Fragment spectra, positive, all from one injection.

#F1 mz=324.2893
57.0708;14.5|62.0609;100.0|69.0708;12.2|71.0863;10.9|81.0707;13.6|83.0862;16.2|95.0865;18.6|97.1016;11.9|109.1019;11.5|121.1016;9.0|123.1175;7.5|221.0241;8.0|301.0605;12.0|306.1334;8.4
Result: NAE 18:2, C20H37NO2, [M+H]+; N-acylethanolamine by its class-specific fragments. The chain is known only by its carbons and double bonds. Elutes at 13.9 min.
Peak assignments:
- 57.0708 C4H9+
- 62.0609 C2H8NO+
- 69.0708 C5H9+
- 71.0863 C5H11+
- 81.0707 C6H9+
- 83.0862 C6H11+
- 95.0865 C7H11+
- 97.1016 C7H13+
- 109.1019 C8H13+
- 121.1016 C9H13+
- 123.1175 C9H15+

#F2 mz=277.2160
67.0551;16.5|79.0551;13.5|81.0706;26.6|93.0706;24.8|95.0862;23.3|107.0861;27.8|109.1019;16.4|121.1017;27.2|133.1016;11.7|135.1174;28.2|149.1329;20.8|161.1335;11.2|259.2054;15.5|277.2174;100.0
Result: The ion is C18H29O2+. Possibly formed in the source. Estimated probability 1.00. Elutes at 13.9 min.
Peak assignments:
- 67.0551 C5H7+
- 79.0551 C6H7+
- 81.0706 C6H9+
- 93.0706 C7H9+
- 95.0862 C7H11+
- 107.0861 C8H11+
- 109.1019 C8H13+
- 121.1017 C9H13+
- 133.1016 C10H13+
- 135.1174 C10H15+
- 149.1329 C11H17+
- 161.1335 C12H17+
- 277.2174 C18H29O2+ precursor

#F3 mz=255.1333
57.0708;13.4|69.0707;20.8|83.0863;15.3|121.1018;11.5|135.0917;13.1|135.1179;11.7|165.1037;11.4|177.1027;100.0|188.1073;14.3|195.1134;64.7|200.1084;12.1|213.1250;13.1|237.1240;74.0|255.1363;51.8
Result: Likely formula C12H18N2O4 ([M+H]+, ion C12H19N2O4+). Estimated probability 0.94. Elutes at 14.0 min.
Peak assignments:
- 57.0708 C4H9+
- 69.0707 C5H9+
- 83.0863 C6H11+
- 121.1018 C9H13+
- 135.0917 C8H11N2+
- 135.1179 C10H15+
- 165.1037 C9H13N2O+ loss of C3H6O3
- 177.1027 C10H13N2O+ loss of C2H6O3
- 195.1134 C10H15N2O2+ loss of C2H4O2
- 213.1250 C10H17N2O3+ loss of C2H2O
- 237.1240 C12H17N2O3+ loss of H2O
- 255.1363 C12H19N2O4+ precursor

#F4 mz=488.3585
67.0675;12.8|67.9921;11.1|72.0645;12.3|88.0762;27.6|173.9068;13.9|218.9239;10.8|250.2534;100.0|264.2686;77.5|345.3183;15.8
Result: Unknown. Elutes at 13.9 min.

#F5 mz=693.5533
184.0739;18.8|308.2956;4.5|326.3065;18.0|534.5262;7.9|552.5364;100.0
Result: The ion is C37H78N2O7P+. Estimated probability 0.98. Elutes at 14.0 min.
Peak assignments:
- 184.0739 C5H15NO4P+
- 308.2956 C20H38NO+
- 326.3065 C20H40NO2+
- 534.5262 C35H68NO2+
- 552.5364 C35H70NO3+

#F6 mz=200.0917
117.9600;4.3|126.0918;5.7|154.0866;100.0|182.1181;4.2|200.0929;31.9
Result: The ion is C9H14NO4+. Class: Carboxylic acids and derivatives. Estimated probability 1.00. Elutes at 13.9 min.
Peak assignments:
- 126.0918 C7H12NO+ loss of C2H2O3
- 154.0866 C8H12NO2+ loss of CH2O2
- 200.0929 C9H14NO4+ precursor

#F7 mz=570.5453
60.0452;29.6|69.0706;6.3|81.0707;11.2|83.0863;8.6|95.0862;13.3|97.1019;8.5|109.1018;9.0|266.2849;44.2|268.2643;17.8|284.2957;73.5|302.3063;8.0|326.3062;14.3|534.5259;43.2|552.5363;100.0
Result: Likely formula C35H71NO4 ([M+H]+, ion C35H72NO4+). Estimated probability 0.98. Elutes at 14.0 min.
Peak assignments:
- 60.0452 C2H6NO+
- 69.0706 C5H9+
- 81.0707 C6H9+
- 83.0863 C6H11+
- 95.0862 C7H11+
- 97.1019 C7H13+
- 109.1018 C8H13+
- 266.2849 C18H36N+
- 268.2643 C17H34NO+
- 284.2957 C18H38NO+
- 302.3063 C18H40NO2+
- 326.3062 C20H40NO2+
- 534.5259 C35H68NO2+ loss of 2 H2O
- 552.5363 C35H70NO3+ loss of H2O

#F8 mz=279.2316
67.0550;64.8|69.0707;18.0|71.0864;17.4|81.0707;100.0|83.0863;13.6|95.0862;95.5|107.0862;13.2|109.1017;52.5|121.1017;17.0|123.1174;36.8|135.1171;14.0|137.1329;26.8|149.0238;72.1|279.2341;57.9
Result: The ion is C18H31O2+. Estimated probability 1.00. Elutes at 13.9 min.
Peak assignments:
- 67.0550 C5H7+
- 69.0707 C5H9+
- 71.0864 C5H11+
- 81.0707 C6H9+
- 83.0863 C6H11+
- 95.0862 C7H11+
- 107.0862 C8H11+
- 109.1017 C8H13+
- 121.1017 C9H13+
- 123.1174 C9H15+
- 135.1171 C10H15+
- 137.1329 C10H17+
- 279.2341 C18H31O2+ precursor

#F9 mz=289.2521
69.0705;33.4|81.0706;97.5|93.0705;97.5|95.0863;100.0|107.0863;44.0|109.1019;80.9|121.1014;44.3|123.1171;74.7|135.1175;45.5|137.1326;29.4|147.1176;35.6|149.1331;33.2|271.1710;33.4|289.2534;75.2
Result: The ion is C20H33O+. Class: Prenol lipids. Estimated probability 1.00. Elutes at 13.9 min.
Peak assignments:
- 69.0705 C5H9+
- 81.0706 C6H9+
- 93.0705 C7H9+
- 95.0863 C7H11+
- 107.0863 C8H11+
- 109.1019 C8H13+
- 121.1014 C9H13+
- 123.1171 C9H15+
- 135.1175 C10H15+
- 137.1326 C10H17+
- 147.1176 C11H15+
- 149.1331 C11H17+
- 289.2534 C20H33O+ precursor

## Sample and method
Source given for the study: cereal vinegar sediment (food)
Acquired on: Q Exactive HF-X
Study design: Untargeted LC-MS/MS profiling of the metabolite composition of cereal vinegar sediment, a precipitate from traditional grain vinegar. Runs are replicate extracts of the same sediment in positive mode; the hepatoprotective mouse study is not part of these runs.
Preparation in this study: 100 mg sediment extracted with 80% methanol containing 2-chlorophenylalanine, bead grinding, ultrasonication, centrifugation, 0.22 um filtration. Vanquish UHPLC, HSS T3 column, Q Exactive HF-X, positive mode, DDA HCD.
Sample metadata: method: positive mode, HSS T3, Q Exactive HF-X; material: cereal vinegar sediment; extract: 80% methanol
Title: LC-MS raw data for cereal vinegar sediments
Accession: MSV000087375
